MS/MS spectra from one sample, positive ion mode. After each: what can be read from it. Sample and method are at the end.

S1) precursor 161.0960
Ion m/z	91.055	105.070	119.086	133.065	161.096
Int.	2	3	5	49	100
label	C7H7+ (C4H6O lost)	C8H9+ (C3H4O lost)	C9H11+ (C2H2O lost)	C9H9O+ (C2H4 lost)	C11H13O+ precursor
Interpretation: Ion formula C11H13O+; adduct and structure open. Estimated probability 1.00. tR 328 s.

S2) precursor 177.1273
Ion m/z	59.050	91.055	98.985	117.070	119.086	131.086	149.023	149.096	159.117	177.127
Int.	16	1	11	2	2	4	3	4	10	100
label	C3H7O+ (C9H10 lost)	C7H7+ (C5H10O lost)	-	C9H9+ (C3H8O lost)	C9H11+ (C3H6O lost)	C10H11+ (C2H6O lost)	-	C10H13O+ (C2H4 lost)	C12H15+ (H2O lost)	C12H17O+ precursor
Interpretation: Ion formula C12H17O+; adduct and structure open. Estimated probability 0.98. tR 330 s.

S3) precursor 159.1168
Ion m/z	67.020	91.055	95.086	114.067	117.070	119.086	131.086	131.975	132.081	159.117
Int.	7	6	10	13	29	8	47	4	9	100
label	-	C7H7+ (C5H8 lost)	C7H11+ (C5H4 lost)	-	C9H9+ (C3H6 lost)	C9H11+ (C3H4 lost)	C10H11+ (C2H4 lost)	-	-	C12H15+ precursor
Interpretation: Ion formula C12H15+; adduct and structure open. Estimated probability 0.97. tR 331 s.

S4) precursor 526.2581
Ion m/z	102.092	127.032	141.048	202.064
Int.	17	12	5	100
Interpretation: No annotation. tR 340 s.

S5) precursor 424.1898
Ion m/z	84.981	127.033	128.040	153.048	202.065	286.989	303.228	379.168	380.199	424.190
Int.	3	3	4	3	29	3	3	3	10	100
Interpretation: Not annotated. tR 343 s.

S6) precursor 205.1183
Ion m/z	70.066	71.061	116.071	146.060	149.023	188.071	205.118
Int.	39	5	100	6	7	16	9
label	C4H8N+ (C4H9NO4 lost)	C3H7N2+ (C5H10O4 lost)	C5H10NO2+ (C3H7NO2 lost)	-	-	-	C8H17N2O4+ precursor
Interpretation: Ion formula C8H17N2O4+; adduct and structure open. Class: Carboxylic acids and derivatives. Estimated probability 1.00. tR 352 s.

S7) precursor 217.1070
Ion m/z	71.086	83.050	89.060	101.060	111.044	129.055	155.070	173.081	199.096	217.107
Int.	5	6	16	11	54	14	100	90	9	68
label	C5H11+ (C5H6O5 lost)	C5H7O+ (C5H10O4 lost)	C4H9O2+ (C6H8O3 lost)	C5H9O2+ (C5H8O3 lost)	C6H7O2+ (C4H10O3 lost)	C6H9O3+ (C4H8O2 lost)	C8H11O3+ (C2H6O2 lost)	C8H13O4+ (C2H4O lost)	C10H15O4+ (H2O lost)	C10H17O5+ precursor
Interpretation: Ion formula C10H17O5+; adduct and structure open. Estimated probability 0.99. tR 358 s.

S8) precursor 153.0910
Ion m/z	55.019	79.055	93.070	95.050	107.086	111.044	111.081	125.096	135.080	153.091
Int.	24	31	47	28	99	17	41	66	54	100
label	C3H3O+ (C6H10O lost)	C6H7+ (C3H6O2 lost)	C7H9+ (C2H4O2 lost)	C6H7O+ (C3H6O lost)	C8H11+ (CH2O2 lost)	C6H7O2+ (C3H6 lost)	C7H11O+ (C2H2O lost)	C8H13O+ (CO lost)	C9H11O+ (H2O lost)	C9H13O2+ precursor
Interpretation: Ion C9H13O2+, likely [M+H]+ of C9H12O2; structure open. Estimated probability 0.75. tR 359 s.

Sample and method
Study organism: Bathymodiolus antarcticus|1684310
Acquired on: Q Exactive
Preparation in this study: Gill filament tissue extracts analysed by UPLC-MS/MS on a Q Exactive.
Run details: material: gill filament
Study: MetaboLights MTBLS746 - GNPS Spatial metabolomics of in situ, host-microbe interactions (UPLC-MS/MS assay)
Repository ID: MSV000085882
